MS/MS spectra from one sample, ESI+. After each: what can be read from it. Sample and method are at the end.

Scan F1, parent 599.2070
117.054:2[C5H9O3+] 149.023:1[C8H5O3+] 207.066:1 277.067:11[C12H14NaO6+] 345.130:2[C17H22NaO6+] 375.141:14[C18H24NaO7+] 483.125:19[C23H24NaO10+] 484.130:1 541.165:4[C26H30NaO11+ loss of C3H6O] 599.208:100[precursor]
Annotation: Likely formula C29H36O12 ([M+Na]+, ion C29H36NaO12+). Retention time: 14.3 min.

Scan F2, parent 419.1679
69.070:34[C5H9+] 117.018:4[C4H5O4+] 149.023:100[C8H5O3+] 167.033:18[C8H7O4+] 185.080:8[C9H13O4+] 217.085:55[C13H13O3+] 235.096:76[C13H15O4+] 253.106:7[C13H17O5+] 303.159:15[C18H23O4+] 321.168:9[C18H25O5+ loss of C4H2O3] 355.188:5 419.168:52[precursor]
Annotation: Tentative composition C22H27O8+. Retention time: 14.3 min.

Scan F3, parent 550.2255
149.023:49[C8H5O3+] 193.049:83[C10H9O4+] 199.075:8[C13H11O2+] 217.086:20[C13H13O3+] 237.075:10[C12H13O5+] 255.086:14[C12H15O6+] 261.111:11[C15H17O4+] 279.122:100[C15H19O5+] 281.103:6 323.148:56[C17H23O6+] 341.065:10 359.075:28[C18H15O8+] 385.091:35 427.139:30 429.116:12 471.164:56[C25H27O9+ loss of C2H9NO2] 515.190:15[C27H31O10+ loss of H2O + NH3] 550.219:12
Annotation: Likely formula C27H32O11 ([M+NH4]+, ion C27H36NO11+). Retention time: 14.4 min.

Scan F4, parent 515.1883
69.070:4[C5H9+] 149.023:100[C8H5O3+] 193.049:39[C10H9O4+] 217.085:25[C13H13O3+] 261.112:11[C15H17O4+] 341.065:7[C18H13O7+] 359.076:8[C18H15O8+] 385.091:5[C20H17O8+] 427.138:16[C23H23O8+ loss of C4H8O2] 515.189:6[precursor]
Annotation: Tentative composition C27H31O10+. Retention time: 14.4 min.

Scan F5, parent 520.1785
69.070:8[C5H9+] 149.023:80[C8H5O3+] 193.050:9[C10H9O4+] 217.085:20[C13H13O3+] 235.096:100[C13H15O4+] 269.065:24[C12H13O7+] 337.127:45[C17H21O7+] 383.112:84[C21H19O7+] 401.122:96[C21H21O8+] 427.138:19[C23H23O8+ loss of C2H7NO3]
Annotation: Likely formula C25H26O11 ([M+NH4]+, ion C25H30NO11+). Retention time: 14.4 min.

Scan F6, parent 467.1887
69.069:9[C5H9+] 89.059:4[C4H9O2+] 99.007:14[C4H3O3+] 101.059:5[C5H9O2+] 133.086:4[C6H13O3+] 149.023:62[C8H5O3+] 157.049:37[C7H9O4+] 167.033:5[C8H7O4+] 185.080:7[C9H13O4+] 189.054:20[C11H9O3+] 207.065:28[C11H11O4+] 235.096:18[C13H15O4+] 253.106:31[C13H17O5+] 293.138:100[C16H21O5+] 351.106:7[C17H19O8+] 391.138:69[C20H23O8+ loss of C3H8O2]
Annotation: The ion is C23H31O10+. Retention time: 14.4 min.

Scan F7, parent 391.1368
69.070:14[C5H9+] 149.023:100[C8H5O3+] 167.033:7[C8H7O4+] 189.054:27[C11H9O3+] 235.096:17[C13H15O4+] 351.107:6[C17H19O8+ loss of C3H4] 391.138:39[precursor]
Annotation: The ion is C20H23O8+. Retention time: 14.4 min.

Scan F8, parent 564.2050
69.069:10[C5H9+] 149.023:69[C8H5O3+] 193.049:83[C10H9O4+] 199.075:7[C13H11O2+] 217.085:27[C13H13O3+] 261.112:6[C15H17O4+] 269.065:33[C12H13O7+] 279.086:12[C14H15O6+] 279.122:100[C15H19O5+] 337.127:63[C17H21O7+] 341.065:8[C18H13O7+] 359.075:56[C18H15O8+] 383.112:31[C21H19O7+] 385.091:7[C20H17O8+] 401.122:42[C21H21O8+] 427.137:55[C23H23O8+] 529.170:16[C27H29O11+ loss of H2O + NH3] 564.198:6
Annotation: Likely formula C27H30O12 ([M+NH4]+, ion C27H34NO12+). Retention time: 14.5 min.

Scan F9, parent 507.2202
69.070:10[C5H9+] 143.033:6[C6H7O4+] 149.023:21[C8H5O3+] 189.054:5[C11H9O3+] 193.049:100[C10H9O4+] 207.064:12[C11H11O4+] 217.085:14[C13H13O3+] 237.074:4[C12H13O5+] 253.106:23[C13H17O5+] 255.086:19[C12H15O6+] 261.111:18[C15H17O4+] 265.105:8[C14H17O5+] 279.122:51[C15H19O5+] 293.138:4[C16H21O5+] 323.147:18[C17H23O6+]
Annotation: Tentative composition C26H35O10+. Retention time: 14.6 min.

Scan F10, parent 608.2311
149.023:100[C8H5O3+] 193.049:77[C10H9O4+] 199.075:12[C13H11O2+] 217.086:35[C13H13O3+] 255.086:23[C12H15O6+] 261.112:16[C15H17O4+] 269.065:31[C12H13O7+] 323.148:90[C17H23O6+] 337.128:81[C17H21O7+] 341.065:19[C18H13O7+] 383.112:32[C21H19O7+] 385.091:63[C20H17O8+] 401.122:51[C21H21O8+] 403.102:18[C20H19O9+] 427.137:30[C23H23O8+] 471.164:59[C25H27O9+] 529.169:26[C27H29O11+ loss of C2H9NO2] 608.231:14[precursor]
Annotation: Likely formula C29H34O13 ([M+NH4]+, ion C29H38NO13+). Retention time: 14.6 min.

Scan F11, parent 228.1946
81.070:19[C6H9+] 83.085:28[C6H11+] 95.085:64[C7H11+] 97.064:9[C6H9O+] 97.101:25[C7H13+] 109.101:58[C8H13+] 111.080:12[C7H11O+] 119.085:14[C9H11+] 123.116:9[C9H15+] 133.101:21[C10H13+ loss of C3H13NO2] 137.096:13 147.117:13[C11H15+ loss of C2H11NO2] 151.148:16[C11H19+ loss of C2H7NO2] 175.148:100[C13H19+ loss of 2 H2O + NH3] 193.158:53[C13H21O+ loss of H2O + NH3] 210.185:30[C13H24NO+ loss of H2O] 211.169:18[C13H23O2+ loss of NH3] 228.195:28[precursor]
Annotation: The ion is C13H26NO2+. Class: Fatty Acyls. Retention time: 14.7 min.

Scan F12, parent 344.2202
160.112:12[C11H14N+] 188.106:46[C12H14NO+] 212.106:3[C14H14NO+] 344.221:100[precursor]
Annotation: Likely formula C21H29NO3 ([M+H]+, ion C21H30NO3+). Retention time: 14.7 min.

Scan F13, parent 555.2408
59.049:9[C3H7O+] 69.069:9[C5H9+] 143.034:11[C6H7O4+] 149.023:31[C8H5O3+] 185.081:10[C9H13O4+] 189.054:9[C11H9O3+] 193.049:100[C10H9O4+] 207.065:8[C11H11O4+] 217.085:13[C13H13O3+] 235.096:16[C13H15O4+] 255.085:15[C12H15O6+] 273.132:6[C13H21O6+] 323.148:16[C17H23O6+] 377.122:62[C19H21O8+] 391.138:11[C20H23O8+] 421.148:17[C21H25O9+] 479.190:16[C24H31O10+ loss of C3H8O2] 555.235:24[precursor]
Annotation: Tentative composition C27H39O12+. Retention time: 14.7 min.

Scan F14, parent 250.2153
135.117:21[C10H15+] 138.091:11[C8H12NO+] 149.132:4[C11H17+] 152.143:5[C10H18N+ loss of C6H10O] 191.179:27[C14H23+ loss of C2H5NO] 208.205:100[C14H26N+ loss of C2H2O] 209.189:8[C14H25O+ loss of C2H3N] 250.216:89[precursor]
Annotation: The ion is C16H28NO+. Retention time: 14.8 min.

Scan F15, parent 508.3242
104.107:100[C5H14NO+] 132.102:30[C6H14NO2+] 508.326:98[precursor]
Annotation: The ion is C28H46NO7+. Retention time: 14.8 min.

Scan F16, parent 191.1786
83.085:7[C6H11+] 107.085:6[C8H11+ loss of C6H12] 109.101:4[C8H13+ loss of C6H10] 121.101:17[C9H13+ loss of C5H10] 135.116:80[C10H15+ loss of C4H8] 149.132:11[C11H17+ loss of C3H6] 191.179:100[precursor]
Annotation: The ion is C14H23+. Retention time: 14.9 min.

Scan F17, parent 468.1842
69.069:15[C5H9+] 89.060:20[C4H9O2+] 133.086:13[C6H13O3+] 149.023:88[C8H5O3+] 167.035:5 185.080:56[C9H13O4+] 193.051:8 203.071:7 235.096:89[C13H15O4+] 249.076:23 267.087:14 335.148:16[C18H23O6+] 351.107:100[C17H19O8+] 387.224:8 393.119:8
Annotation: Likely formula C22H26O10 ([M+NH4]+, ion C22H30NO10+). Class: Carboxylic acids and derivatives. Retention time: 14.9 min.

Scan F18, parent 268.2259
83.085:1[C6H11+] 85.101:6[C6H13+] 97.101:1[C7H13+] 114.127:2[C7H16N+] 135.116:1[C10H15+] 153.127:1[C10H17O+] 156.138:13[C9H18NO+] 168.138:1[C10H18NO+] 191.179:1[C14H23+ loss of C2H7NO2] 208.205:6[C14H26N+ loss of C2H4O2] 209.189:6[C14H25O+ loss of C2H5NO] 212.105:1 222.040:1 226.216:2[C14H28NO+ loss of C2H2O] 250.035:1 250.215:1[C16H28NO+ loss of H2O] 253.109:3 268.226:100[precursor]
Annotation: The ion is C16H30NO2+. Retention time: 15.0 min.

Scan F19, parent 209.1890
83.085:2[C6H11+] 85.064:1[C5H9O+] 85.101:3[C6H13+] 95.085:4[C7H11+] 107.085:2[C8H11+] 109.101:2[C8H13+] 111.080:2[C7H11O+ loss of C7H14] 121.101:2[C9H13+ loss of C5H12O] 123.116:1[C9H15+ loss of C5H10O] 125.096:5[C8H13O+ loss of C6H12] 135.116:7[C10H15+ loss of C4H10O] 139.111:1[C9H15O+ loss of C5H10] 149.132:1[C11H17+ loss of C3H8O] 151.148:2[C11H19+ loss of C3H6O] 153.127:14[C10H17O+ loss of C4H8] 167.143:5[C11H19O+ loss of C3H6] 191.179:4[C14H23+ loss of H2O] 209.189:100[precursor]
Annotation: The ion is C14H25O+. Retention time: 15.0 min.

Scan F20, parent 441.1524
69.070:7[C5H9+] 149.023:100[C8H5O3+] 150.026:4 189.054:22[C11H9O3+] 207.065:16[C11H11O4+] 217.086:20[C13H13O3+] 235.096:6[C13H15O4+] 275.127:4[C16H19O4+] 373.091:10[C19H17O8+ loss of C5H8] 383.112:17[C21H19O7+ loss of C3H6O] 401.122:20[C21H21O8+ loss of C3H4] 441.154:21[precursor]
Annotation: The ion is C24H25O8+. Class: Benzene and substituted derivatives. Retention time: 15.0 min.

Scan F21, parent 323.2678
114.091:5[C6H12NO+] 193.158:23[C13H21O+] 210.185:11[C13H24NO+] 231.174:4[C16H23O+ loss of C3H12N2O] 306.242:100[C19H32NO2+ loss of NH3] 323.269:28[precursor]
Annotation: The ion is C19H35N2O2+. Retention time: 15.1 min.

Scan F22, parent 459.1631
69.069:10[C5H9+] 87.044:11[C4H7O2+] 89.059:59[C4H9O2+] 107.070:12[C4H11O3+] 133.086:46[C6H13O3+] 149.023:100[C8H5O3+] 161.095:9[C11H13O+] 177.112:13[C8H17O4+] 207.065:51[C11H11O4+] 217.085:15[C13H13O3+] 235.096:46[C13H15O4+] 283.172:10 293.139:19 315.197:11 373.091:14[C19H17O8+ loss of C5H10O] 383.111:17[C21H19O7+ loss of C3H8O2] 401.122:18[C21H21O8+ loss of C3H6O] 441.151:12
Annotation: Likely formula C24H26O9 ([M+H]+, ion C24H27O9+). Retention time: 15.1 min.

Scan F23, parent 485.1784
69.070:11[C5H9+] 149.023:74[C8H5O3+] 189.054:36[C11H9O3+] 193.049:98[C10H9O4+] 199.075:8[C13H11O2+] 207.065:9[C11H11O4+] 217.086:45[C13H13O3+] 261.112:9[C15H17O4+] 275.128:6 279.122:5[C15H19O5+] 341.065:38[C18H13O7+] 359.076:100[C18H15O8+] 399.107:7[C21H19O8+ loss of C5H10O] 427.139:16[C23H23O8+ loss of C3H6O] 485.177:39[precursor]
Annotation: Tentative composition C26H29O9+. Retention time: 15.2 min.

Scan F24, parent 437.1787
69.070:33[C5H9+] 99.007:14[C4H3O3+] 149.023:100[C8H5O3+] 167.034:14[C8H7O4+] 185.081:73[C9H13O4+] 217.086:7[C13H13O3+] 235.096:60[C13H15O4+] 253.107:67[C13H17O5+] 321.169:17[C18H25O5+] 351.107:22[C17H19O8+ loss of C5H10O] 419.170:5[C22H27O8+ loss of H2O]
Annotation: The ion is C22H29O9+. Retention time: 15.2 min.
Structure candidates for C22H28O9 [M+H]+, most likely first: CC(C)(CO)COC(=O)c1ccc(C(=O)OCC(C)(C)COC(=O)C=CC(=O)O)cc1 (in silico) (0.13); none of these (0.87)

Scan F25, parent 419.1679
69.070:41[C5H9+] 99.007:5[C4H3O3+] 149.023:100[C8H5O3+] 167.033:7[C8H7O4+] 185.080:12[C9H13O4+] 217.085:52[C13H13O3+] 235.096:35[C13H15O4+] 351.106:17[C17H19O8+ loss of C5H8] 419.168:45[precursor]
Annotation: Tentative composition C22H27O8+. Retention time: 15.2 min.

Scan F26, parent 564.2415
149.023:67[C8H5O3+] 193.050:63[C10H9O4+] 207.064:52[C11H11O4+] 217.085:27[C13H13O3+] 235.095:19[C13H15O4+] 238.742:11 240.109:12 255.085:22[C12H15O6+] 293.137:100[C16H21O5+] 323.147:91[C17H23O6+] 365.439:11 385.092:50 401.124:16 427.139:25 441.152:28 471.162:38[C25H27O9+ loss of C3H11NO2] 485.180:29[C26H29O9+ loss of C2H9NO2] 529.204:34[C28H33O10+ loss of H2O + NH3]
Annotation: Likely formula C28H34O11 ([M+NH4]+, ion C28H38NO11+). Retention time: 15.2 min.

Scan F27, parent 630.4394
59.049:18[C3H7O+] 103.075:10[C5H11O2+] 117.091:11[C6H13O2+] 131.070:100[C6H11O3+]
Annotation: Likely formula C30H60O12 ([M+NH4]+, ion C30H64NO12+). Retention time: 15.2 min.
Structure candidates for C30H60O12 [M+NH4]+, most likely first: CC(O)COC(C)COC(C)COC(C)COC(C)COC(C)COC(C)COC(C)COC(C)COC(C)C(=O)O (in silico) (0.11); CC(O)COC(C)COC(C)COC(C)COC(C)COC(C)COC(C)COC(C)COC(C)COCCC(=O)O (0.04); none of these (0.85)

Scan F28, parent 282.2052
96.080:7[C6H10N+] 114.091:5[C6H12NO+] 137.096:32[C9H13O+] 250.180:100[C15H24NO2+ loss of CH4O] 282.206:17[precursor]
Annotation: The ion is C16H28NO3+. Retention time: 15.3 min.

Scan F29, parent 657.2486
149.023:2[C8H5O3+] 193.050:2[C10H9O4+] 277.068:9[C12H14NaO6+] 305.099:10[C14H18NaO6+] 375.140:13[C18H24NaO7+] 376.144:2 403.172:22[C20H28NaO7+] 404.174:3 541.166:41[C26H30NaO11+] 542.169:7 657.250:100[precursor]
Annotation: Likely formula C32H42O13 ([M+Na]+, ion C32H42NaO13+). Retention time: 15.4 min.

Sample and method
Source given for the study: environmental samples
MS platform: LTQ Orbitrap Elite
Study design: Bulk seawater dissolved organic matter from a diatom bloom time series (SeaScape2019 Bloom 1+2) was profiled by non-targeted metabolomics. Samples were collected on successive days, with blanks and QC runs.
Material: bulk seawater dissolved organic matter
Extract: solid phase extraction, PPL 200 mg
Title: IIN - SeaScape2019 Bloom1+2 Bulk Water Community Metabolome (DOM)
